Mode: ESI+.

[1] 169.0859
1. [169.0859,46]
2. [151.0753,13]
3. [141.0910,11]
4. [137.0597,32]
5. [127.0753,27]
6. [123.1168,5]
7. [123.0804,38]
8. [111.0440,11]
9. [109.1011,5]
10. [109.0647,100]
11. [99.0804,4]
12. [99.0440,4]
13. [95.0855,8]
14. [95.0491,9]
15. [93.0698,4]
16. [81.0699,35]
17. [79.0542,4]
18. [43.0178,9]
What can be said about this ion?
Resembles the [M+H-H2O]+ spectrum of Vanylglycol (COc1cc(C(O)CO)ccc1O, m/z 167.0703); the precursor differs by +H2. Ion formula C9H13O3+. The scaffold is a hypothesis. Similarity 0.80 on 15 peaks. RT = 276 s.
Assigned peaks: 79.0542 C6H7+ loss of C3H6O3 | 81.0699 C6H9+ loss of C3H4O3 | 93.0698 C7H9+ loss of C2H4O3 | 95.0491 C6H7O+ loss of C3H6O2 | 95.0855 C7H11+ loss of C2H2O3 | 99.0804 C6H11O+ loss of C3H2O2 | 109.0647 C7H9O+ loss of C2H4O2 | 111.0440 C6H7O2+ loss of C3H6O | 127.0753 C7H11O2+ loss of C2H2O | 137.0597 C8H9O2+ loss of CH4O | 141.0910 C8H13O2+ loss of CO | 151.0753 C9H11O2+ loss of H2O | 169.0859 C9H13O3+ precursor

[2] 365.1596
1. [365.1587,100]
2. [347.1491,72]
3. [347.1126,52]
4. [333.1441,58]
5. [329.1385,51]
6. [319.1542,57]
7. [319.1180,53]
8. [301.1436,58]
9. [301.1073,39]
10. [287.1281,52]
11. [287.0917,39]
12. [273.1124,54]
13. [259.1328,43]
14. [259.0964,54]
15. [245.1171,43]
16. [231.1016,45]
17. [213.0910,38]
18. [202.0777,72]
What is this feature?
Likely formula C19H24O7 ([M+H]+, ion C19H25O7+). RT = 275 s.
Assigned peaks: 213.0910 C14H13O2+ | 231.1016 C14H15O3+ | 245.1171 C15H17O3+ | 259.0964 C15H15O4+ | 259.1328 C16H19O3+ | 273.1124 C16H17O4+ loss of C3H8O3 | 287.0917 C16H15O5+ loss of C3H10O2 | 287.1281 C17H19O4+ loss of C2H6O3 | 301.1073 C17H17O5+ loss of C2H8O2 | 301.1436 C18H21O4+ loss of CH2O2 + H2O | 319.1180 C17H19O6+ loss of C2H6O | 319.1542 C18H23O5+ loss of CH2O2 | 329.1385 C19H21O5+ loss of 2 H2O | 347.1491 C19H23O6+ loss of H2O | 365.1587 C19H25O7+ precursor

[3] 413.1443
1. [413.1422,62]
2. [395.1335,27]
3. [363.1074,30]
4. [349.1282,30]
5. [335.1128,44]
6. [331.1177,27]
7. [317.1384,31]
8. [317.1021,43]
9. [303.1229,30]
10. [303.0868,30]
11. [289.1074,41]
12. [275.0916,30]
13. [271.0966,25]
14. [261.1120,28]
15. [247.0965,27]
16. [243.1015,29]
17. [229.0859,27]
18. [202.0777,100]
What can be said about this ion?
Likely formula C19H24O10 ([M+H]+, ion C19H25O10+). RT = 278 s.
Assigned peaks: 229.0859 C14H13O3+ | 243.1015 C15H15O3+ | 247.0965 C14H15O4+ | 261.1120 C15H17O4+ | 271.0966 C16H15O4+ | 275.0916 C15H15O5+ | 289.1074 C16H17O5+ | 303.0868 C16H15O6+ | 303.1229 C17H19O5+ | 317.1021 C17H17O6+ loss of C2H8O4 | 317.1384 C18H21O5+ loss of CH4O5 | 331.1177 C18H19O6+ loss of CH6O4 | 335.1128 C17H19O7+ loss of C2H6O3 | 349.1282 C18H21O7+ loss of CH2O2 + H2O | 363.1074 C18H19O8+ loss of CH6O2 | 395.1335 C19H23O9+ loss of H2O | 413.1422 C19H25O10+ precursor

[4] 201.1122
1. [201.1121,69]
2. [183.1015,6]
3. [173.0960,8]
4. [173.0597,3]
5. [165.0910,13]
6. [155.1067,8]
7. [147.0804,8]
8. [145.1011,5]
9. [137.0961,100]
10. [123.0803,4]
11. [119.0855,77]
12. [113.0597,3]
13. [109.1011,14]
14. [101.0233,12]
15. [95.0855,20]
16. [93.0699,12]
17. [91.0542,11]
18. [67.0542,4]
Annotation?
The ion is C10H17O4+. RT = 279 s.
Assigned peaks: 67.0542 C5H7+ | 91.0542 C7H7+ | 93.0699 C7H9+ | 95.0855 C7H11+ | 101.0233 C4H5O3+ | 109.1011 C8H13+ loss of C2H4O4 | 119.0855 C9H11+ loss of CH6O4 | 147.0804 C10H11O+ loss of 3 H2O | 155.1067 C9H15O2+ loss of CH2O2 | 165.0910 C10H13O2+ loss of 2 H2O | 183.1015 C10H15O3+ loss of H2O | 201.1121 C10H17O4+ precursor

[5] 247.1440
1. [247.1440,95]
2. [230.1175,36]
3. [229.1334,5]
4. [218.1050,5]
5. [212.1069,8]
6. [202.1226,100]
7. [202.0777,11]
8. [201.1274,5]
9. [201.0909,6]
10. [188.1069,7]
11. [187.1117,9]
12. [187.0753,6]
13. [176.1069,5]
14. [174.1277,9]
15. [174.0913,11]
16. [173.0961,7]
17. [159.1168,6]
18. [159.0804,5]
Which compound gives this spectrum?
The ion is C14H19N2O2+. RT = 277 s.
Assigned peaks: 159.0804 C11H11O+ loss of C3H8N2O | 159.1168 C12H15+ loss of C2H4N2O2 | 173.0961 C12H13O+ loss of C2H6N2O | 174.0913 C11H12NO+ loss of C3H7NO | 174.1277 C12H16N+ loss of C2H3NO2 | 176.1069 C11H14NO+ loss of C3H5NO | 187.0753 C12H11O2+ loss of C2H8N2 | 187.1117 C13H15O+ loss of CH4N2O | 188.1069 C12H14NO+ loss of C2H5NO | 201.0909 C13H13O2+ loss of CH6N2 | 202.1226 C13H16NO+ loss of CH3NO | 212.1069 C14H14NO+ loss of H2O + NH3 | 229.1334 C14H17N2O+ loss of H2O | 230.1175 C14H16NO2+ loss of NH3 | 247.1440 C14H19N2O2+ precursor

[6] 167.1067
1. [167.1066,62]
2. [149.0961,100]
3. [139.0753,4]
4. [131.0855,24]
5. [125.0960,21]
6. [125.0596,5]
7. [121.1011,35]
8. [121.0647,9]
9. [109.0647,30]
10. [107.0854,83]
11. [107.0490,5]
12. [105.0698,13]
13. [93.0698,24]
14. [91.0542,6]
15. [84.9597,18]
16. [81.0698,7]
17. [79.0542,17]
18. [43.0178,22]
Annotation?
The ion is C10H15O2+. RT = 280 s.
Assigned peaks: 43.0178 C2H3O+ | 79.0542 C6H7+ loss of C4H8O2 | 81.0698 C6H9+ loss of C4H6O2 | 91.0542 C7H7+ loss of C3H8O2 | 93.0698 C7H9+ loss of C3H6O2 | 105.0698 C8H9+ loss of C2H6O2 | 107.0490 C7H7O+ loss of C3H8O | 107.0854 C8H11+ loss of C2H4O2 | 109.0647 C7H9O+ loss of C3H6O | 121.0647 C8H9O+ loss of C2H6O | 125.0596 C7H9O2+ loss of C3H6 | 125.0960 C8H13O+ loss of C2H2O | 131.0855 C10H11+ loss of 2 H2O | 139.0753 C8H11O2+ loss of C2H4 | 149.0961 C10H13O+ loss of H2O | 167.1066 C10H15O2+ precursor

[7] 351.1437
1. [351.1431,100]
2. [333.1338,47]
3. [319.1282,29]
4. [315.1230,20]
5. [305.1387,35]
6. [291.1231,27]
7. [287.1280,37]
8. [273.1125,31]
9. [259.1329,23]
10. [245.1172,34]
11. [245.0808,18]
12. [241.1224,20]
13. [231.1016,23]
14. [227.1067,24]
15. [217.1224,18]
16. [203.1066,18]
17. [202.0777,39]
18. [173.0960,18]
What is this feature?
The ion is C18H23O7+. RT = 281 s.
Assigned peaks: 173.0960 C12H13O+ | 203.1066 C13H15O2+ | 217.1224 C14H17O2+ | 227.1067 C15H15O2+ | 231.1016 C14H15O3+ | 241.1224 C16H17O2+ | 245.0808 C14H13O4+ | 245.1172 C15H17O3+ | 259.1329 C16H19O3+ loss of C2H4O4 | 273.1125 C16H17O4+ loss of C2H6O3 | 287.1280 C17H19O4+ loss of CH2O2 + H2O | 291.1231 C16H19O5+ loss of C2H4O2 | 305.1387 C17H21O5+ loss of CH2O2 | 315.1230 C18H19O5+ loss of 2 H2O | 333.1338 C18H21O6+ loss of H2O | 351.1431 C18H23O7+ precursor

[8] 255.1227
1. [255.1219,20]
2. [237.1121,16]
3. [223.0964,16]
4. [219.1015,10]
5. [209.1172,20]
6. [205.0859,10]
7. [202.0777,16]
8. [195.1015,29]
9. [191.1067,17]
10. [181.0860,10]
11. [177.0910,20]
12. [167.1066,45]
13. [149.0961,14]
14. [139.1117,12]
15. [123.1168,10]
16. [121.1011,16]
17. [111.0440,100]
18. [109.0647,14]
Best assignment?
Likely formula C13H18O5 ([M+H]+, ion C13H19O5+). RT = 271 s.
Candidates for C13H18O5 [M+H]+, with the chance of each: CC(=O)C(CC(=O)O)C1=C(O)CC(C)(C)CC1=O: 13% | other: 87%
Assigned peaks: 109.0647 C7H9O+ | 111.0440 C6H7O2+ | 123.1168 C9H15+ | 139.1117 C9H15O+ | 149.0961 C10H13O+ | 167.1066 C10H15O2+ loss of C3H4O3 | 177.0910 C11H13O2+ loss of C2H6O3 | 181.0860 C10H13O3+ loss of C3H6O2 | 191.1067 C12H15O2+ loss of CH2O2 + H2O | 195.1015 C11H15O3+ loss of C2H4O2 | 205.0859 C12H13O3+ loss of CH6O2 | 209.1172 C12H17O3+ loss of CH2O2 | 219.1015 C13H15O3+ loss of 2 H2O | 223.0964 C12H15O4+ loss of CH4O | 237.1121 C13H17O4+ loss of H2O | 255.1219 C13H19O5+ precursor

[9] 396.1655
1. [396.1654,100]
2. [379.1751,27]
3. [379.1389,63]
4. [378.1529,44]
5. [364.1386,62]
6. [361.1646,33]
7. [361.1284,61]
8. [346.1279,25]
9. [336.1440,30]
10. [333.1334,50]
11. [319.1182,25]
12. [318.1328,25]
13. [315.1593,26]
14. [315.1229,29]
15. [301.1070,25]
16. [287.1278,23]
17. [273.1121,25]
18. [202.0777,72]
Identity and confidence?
The ion is C19H26NO8+. RT = 278 s.
Assigned peaks: 273.1121 C16H17O4+ | 287.1278 C17H19O4+ | 301.1070 C17H17O5+ loss of C2H9NO3 | 315.1229 C18H19O5+ loss of CH7NO3 | 318.1328 C17H20NO5+ loss of C2H6O3 | 319.1182 C17H19O6+ loss of C2H7NO2 | 333.1334 C18H21O6+ loss of CH5NO2 | 336.1440 C17H22NO6+ loss of C2H4O2 | 346.1279 C18H20NO6+ loss of CH6O2 | 361.1284 C19H21O7+ loss of H2O + NH3 | 364.1386 C18H22NO7+ loss of CH4O | 379.1389 C19H23O8+ loss of NH3 | 396.1654 C19H26NO8+ precursor

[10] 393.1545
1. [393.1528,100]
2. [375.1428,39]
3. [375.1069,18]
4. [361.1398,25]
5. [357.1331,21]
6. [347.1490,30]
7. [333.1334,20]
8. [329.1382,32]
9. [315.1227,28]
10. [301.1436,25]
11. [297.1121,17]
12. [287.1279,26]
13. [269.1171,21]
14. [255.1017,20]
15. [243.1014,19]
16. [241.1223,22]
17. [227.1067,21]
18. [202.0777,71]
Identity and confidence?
The ion is C20H25O8+. RT = 273 s.
Assigned peaks: 227.1067 C15H15O2+ | 241.1223 C16H17O2+ | 243.1014 C15H15O3+ | 255.1017 C16H15O3+ | 269.1171 C17H17O3+ | 287.1279 C17H19O4+ | 297.1121 C18H17O4+ loss of C2H8O4 | 301.1436 C18H21O4+ loss of C2H4O4 | 315.1227 C18H19O5+ loss of C2H6O3 | 329.1382 C19H21O5+ loss of CH2O2 + H2O | 333.1334 C18H21O6+ loss of C2H4O2 | 347.1490 C19H23O6+ loss of CH2O2 | 357.1331 C20H21O6+ loss of 2 H2O | 375.1428 C20H23O7+ loss of H2O | 393.1528 C20H25O8+ precursor

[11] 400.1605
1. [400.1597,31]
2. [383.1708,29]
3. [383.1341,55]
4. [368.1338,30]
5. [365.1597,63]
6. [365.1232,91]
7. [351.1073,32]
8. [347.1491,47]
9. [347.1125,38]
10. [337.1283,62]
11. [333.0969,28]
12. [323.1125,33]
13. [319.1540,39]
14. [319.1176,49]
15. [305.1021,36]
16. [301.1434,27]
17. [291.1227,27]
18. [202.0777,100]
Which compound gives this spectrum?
The ion is C18H26NO9+. RT = 276 s.
Assigned peaks: 291.1227 C16H19O5+ | 305.1021 C16H17O6+ loss of C2H9NO3 | 319.1176 C17H19O6+ loss of CH7NO3 | 323.1125 C16H19O7+ loss of C2H7NO2 | 333.0969 C17H17O7+ loss of CH9NO2 | 337.1283 C17H21O7+ loss of CH5NO2 | 347.1125 C18H19O7+ loss of 2 H2O + NH3 | 351.1073 C17H19O8+ loss of CH7NO | 365.1232 C18H21O8+ loss of H2O + NH3 | 368.1338 C17H22NO8+ loss of CH4O | 383.1341 C18H23O9+ loss of NH3 | 400.1597 C18H26NO9+ precursor

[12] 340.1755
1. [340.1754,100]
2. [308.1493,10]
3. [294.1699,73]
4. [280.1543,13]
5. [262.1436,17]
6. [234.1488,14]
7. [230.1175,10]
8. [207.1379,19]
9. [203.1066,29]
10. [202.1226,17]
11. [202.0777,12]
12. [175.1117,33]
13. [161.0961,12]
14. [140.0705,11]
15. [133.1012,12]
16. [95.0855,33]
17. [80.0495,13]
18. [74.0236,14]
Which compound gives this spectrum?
Likely formula C17H25NO6 ([M+H]+, ion C17H26NO6+). Likely class: Carboxylic acids and derivatives. RT = 283 s.
Assigned peaks: 74.0236 C2H4NO2+ | 80.0495 C5H6N+ | 95.0855 C7H11+ | 133.1012 C10H13+ | 140.0705 C7H10NO2+ | 161.0961 C11H13O+ | 175.1117 C12H15O+ | 202.1226 C13H16NO+ | 203.1066 C13H15O2+ | 207.1379 C13H19O2+ | 230.1175 C14H16NO2+ | 234.1488 C14H20NO2+ | 262.1436 C15H20NO3+ loss of C2H6O3 | 280.1543 C15H22NO4+ loss of C2H4O2 | 294.1699 C16H24NO4+ loss of CH2O2 | 308.1493 C16H22NO5+ loss of CH4O | 340.1754 C17H26NO6+ precursor

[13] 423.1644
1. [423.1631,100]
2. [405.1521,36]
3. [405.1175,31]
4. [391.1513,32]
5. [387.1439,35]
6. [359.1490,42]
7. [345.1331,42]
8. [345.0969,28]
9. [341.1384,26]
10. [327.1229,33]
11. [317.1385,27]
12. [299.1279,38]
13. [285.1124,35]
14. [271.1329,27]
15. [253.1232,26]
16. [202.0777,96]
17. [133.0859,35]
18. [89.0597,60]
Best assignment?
Likely formula C21H26O9 ([M+H]+, ion C21H27O9+). RT = 279 s.
Assigned peaks: 89.0597 C4H9O2+ | 133.0859 C6H13O3+ | 253.1232 C17H17O2+ | 271.1329 C17H19O3+ | 285.1124 C17H17O4+ | 299.1279 C18H19O4+ | 317.1385 C18H21O5+ | 327.1229 C19H19O5+ loss of C2H8O4 | 341.1384 C20H21O5+ loss of CH6O4 | 345.0969 C18H17O7+ loss of C3H10O2 | 345.1331 C19H21O6+ loss of C2H6O3 | 359.1490 C20H23O6+ loss of CH2O2 + H2O | 387.1439 C21H23O7+ loss of 2 H2O | 423.1631 C21H27O9+ precursor

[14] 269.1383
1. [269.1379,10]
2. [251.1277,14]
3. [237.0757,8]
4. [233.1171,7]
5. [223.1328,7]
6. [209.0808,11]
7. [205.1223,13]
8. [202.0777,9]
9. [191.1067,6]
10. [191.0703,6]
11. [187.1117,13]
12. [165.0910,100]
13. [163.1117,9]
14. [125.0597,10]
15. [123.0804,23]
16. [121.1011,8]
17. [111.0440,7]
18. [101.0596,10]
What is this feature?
The ion is C14H21O5+. RT = 279 s.
Assigned peaks: 101.0596 C5H9O2+ | 111.0440 C6H7O2+ | 125.0597 C7H9O2+ | 163.1117 C11H15O+ | 165.0910 C10H13O2+ | 187.1117 C13H15O+ loss of CH6O4 | 191.0703 C11H11O3+ loss of C3H10O2 | 191.1067 C12H15O2+ loss of C2H6O3 | 205.1223 C13H17O2+ loss of CH2O2 + H2O | 209.0808 C11H13O4+ loss of C3H8O | 223.1328 C13H19O3+ loss of CH2O2 | 233.1171 C14H17O3+ loss of 2 H2O | 251.1277 C14H19O4+ loss of H2O | 269.1379 C14H21O5+ precursor

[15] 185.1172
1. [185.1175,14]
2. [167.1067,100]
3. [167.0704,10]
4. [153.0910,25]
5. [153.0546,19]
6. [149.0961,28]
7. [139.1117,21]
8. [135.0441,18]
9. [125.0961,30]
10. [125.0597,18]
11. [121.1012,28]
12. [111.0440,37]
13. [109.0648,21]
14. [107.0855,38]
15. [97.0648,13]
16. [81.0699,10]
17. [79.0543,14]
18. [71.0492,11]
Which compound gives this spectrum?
The ion is C10H17O3+. RT = 272 s.
Assigned peaks: 71.0492 C4H7O+ | 79.0543 C6H7+ | 81.0699 C6H9+ | 97.0648 C6H9O+ loss of C4H8O2 | 107.0855 C8H11+ loss of C2H6O3 | 109.0648 C7H9O+ loss of C3H8O2 | 111.0440 C6H7O2+ loss of C4H10O | 125.0597 C7H9O2+ loss of C3H8O | 125.0961 C8H13O+ loss of C2H4O2 | 139.1117 C9H15O+ loss of CH2O2 | 149.0961 C10H13O+ loss of 2 H2O | 153.0910 C9H13O2+ loss of CH4O | 167.1067 C10H15O2+ loss of H2O | 185.1175 C10H17O3+ precursor

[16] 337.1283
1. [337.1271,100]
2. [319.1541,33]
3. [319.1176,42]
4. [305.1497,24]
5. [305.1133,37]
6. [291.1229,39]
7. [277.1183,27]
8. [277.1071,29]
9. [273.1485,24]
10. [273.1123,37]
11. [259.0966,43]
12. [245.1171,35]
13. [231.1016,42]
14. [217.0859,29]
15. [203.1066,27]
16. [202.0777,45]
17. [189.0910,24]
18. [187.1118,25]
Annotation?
The ion is C17H21O7+. RT = 272 s.
Assigned peaks: 187.1118 C13H15O+ | 189.0910 C12H13O2+ | 203.1066 C13H15O2+ | 217.0859 C13H13O3+ | 231.1016 C14H15O3+ | 245.1171 C15H17O3+ loss of C2H4O4 | 259.0966 C15H15O4+ loss of C2H6O3 | 273.1123 C16H17O4+ loss of CH2O2 + H2O | 277.1071 C15H17O5+ loss of C2H4O2 | 291.1229 C16H19O5+ loss of CH2O2 | 319.1176 C17H19O6+ loss of H2O | 337.1271 C17H21O7+ precursor

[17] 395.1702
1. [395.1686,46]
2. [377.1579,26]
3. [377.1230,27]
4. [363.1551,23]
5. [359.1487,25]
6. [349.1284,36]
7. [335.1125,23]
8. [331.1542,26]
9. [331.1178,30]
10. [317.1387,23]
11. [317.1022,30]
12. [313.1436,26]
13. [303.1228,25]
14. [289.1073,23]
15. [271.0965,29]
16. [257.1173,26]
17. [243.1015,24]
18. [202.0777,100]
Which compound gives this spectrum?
Likely formula C20H26O8 ([M+H]+, ion C20H27O8+). RT = 269 s.
Assigned peaks: 243.1015 C15H15O3+ | 257.1173 C16H17O3+ | 289.1073 C16H17O5+ | 303.1228 C17H19O5+ loss of C3H8O3 | 313.1436 C19H21O4+ loss of CH6O4 | 317.1022 C17H17O6+ loss of C3H10O2 | 317.1387 C18H21O5+ loss of C2H6O3 | 331.1178 C18H19O6+ loss of C2H8O2 | 331.1542 C19H23O5+ loss of CH2O2 + H2O | 335.1125 C17H19O7+ loss of C3H8O | 349.1284 C18H21O7+ loss of C2H6O | 359.1487 C20H23O6+ loss of 2 H2O | 395.1686 C20H27O8+ precursor

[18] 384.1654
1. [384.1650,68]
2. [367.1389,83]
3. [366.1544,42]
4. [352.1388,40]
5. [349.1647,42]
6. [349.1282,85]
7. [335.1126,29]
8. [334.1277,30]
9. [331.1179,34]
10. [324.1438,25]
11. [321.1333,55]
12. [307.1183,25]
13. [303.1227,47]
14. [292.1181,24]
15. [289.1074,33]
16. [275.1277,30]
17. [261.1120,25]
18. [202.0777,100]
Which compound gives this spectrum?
The ion is C18H26NO8+. RT = 272 s.
Assigned peaks: 261.1120 C15H17O4+ | 275.1277 C16H19O4+ | 289.1074 C16H17O5+ loss of C2H9NO3 | 292.1181 C15H18NO5+ loss of C3H8O3 | 303.1227 C17H19O5+ loss of CH7NO3 | 307.1183 C16H19O6+ loss of C2H7NO2 | 321.1333 C17H21O6+ loss of CH5NO2 | 324.1438 C16H22NO6+ loss of C2H4O2 | 331.1179 C18H19O6+ loss of 2 H2O + NH3 | 334.1277 C17H20NO6+ loss of CH6O2 | 335.1126 C17H19O7+ loss of CH7NO | 349.1282 C18H21O7+ loss of H2O + NH3 | 352.1388 C17H22NO7+ loss of CH4O | 366.1544 C18H24NO7+ loss of H2O | 367.1389 C18H23O8+ loss of NH3 | 384.1650 C18H26NO8+ precursor

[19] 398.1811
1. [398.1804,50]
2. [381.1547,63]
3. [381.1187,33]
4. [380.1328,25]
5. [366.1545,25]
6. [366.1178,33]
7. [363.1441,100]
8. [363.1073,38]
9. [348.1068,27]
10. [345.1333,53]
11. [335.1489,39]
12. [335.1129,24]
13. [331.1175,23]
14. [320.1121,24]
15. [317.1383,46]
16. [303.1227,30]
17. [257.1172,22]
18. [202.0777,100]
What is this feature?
The ion is C19H28NO8+. RT = 275 s.
Assigned peaks: 257.1172 C16H17O3+ | 303.1227 C17H19O5+ loss of C2H9NO3 | 317.1383 C18H21O5+ loss of CH7NO3 | 320.1121 C16H18NO6+ loss of C3H10O2 | 331.1175 C18H19O6+ loss of CH9NO2 | 335.1129 C17H19O7+ loss of C2H9NO | 335.1489 C18H23O6+ loss of CH5NO2 | 345.1333 C19H21O6+ loss of 2 H2O + NH3 | 363.1441 C19H23O7+ loss of H2O + NH3 | 366.1545 C18H24NO7+ loss of CH4O | 381.1547 C19H25O8+ loss of NH3 | 398.1804 C19H28NO8+ precursor

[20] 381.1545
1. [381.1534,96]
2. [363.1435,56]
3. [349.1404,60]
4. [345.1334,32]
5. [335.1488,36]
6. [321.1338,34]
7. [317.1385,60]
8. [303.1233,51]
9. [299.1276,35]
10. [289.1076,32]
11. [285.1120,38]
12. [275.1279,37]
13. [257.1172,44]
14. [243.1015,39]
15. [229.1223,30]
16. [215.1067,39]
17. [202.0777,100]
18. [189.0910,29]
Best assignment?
Likely formula C19H24O8 ([M+H]+, ion C19H25O8+). RT = 271 s.
Assigned peaks: 189.0910 C12H13O2+ | 215.1067 C14H15O2+ | 229.1223 C15H17O2+ | 243.1015 C15H15O3+ | 257.1172 C16H17O3+ | 275.1279 C16H19O4+ | 285.1120 C17H17O4+ loss of C2H8O4 | 289.1076 C16H17O5+ loss of C3H8O3 | 299.1276 C18H19O4+ loss of CH6O4 | 303.1233 C17H19O5+ loss of C2H6O3 | 317.1385 C18H21O5+ loss of CH2O2 + H2O | 321.1338 C17H21O6+ loss of C2H4O2 | 335.1488 C18H23O6+ loss of CH2O2 | 345.1334 C19H21O6+ loss of 2 H2O | 363.1435 C19H23O7+ loss of H2O | 381.1534 C19H25O8+ precursor

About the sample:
Acquired on: Orbitrap Exploris 120
Preparation in this study: Positive mode LC-MS/MS on an Orbitrap Exploris 120, data-dependent MS2 acquisition.
Sample: method: positive mode, MS2, Orbitrap Exploris 120; material: marine dissolved organic matter
Title: DOM Interlab LCMS Study - Lab 19
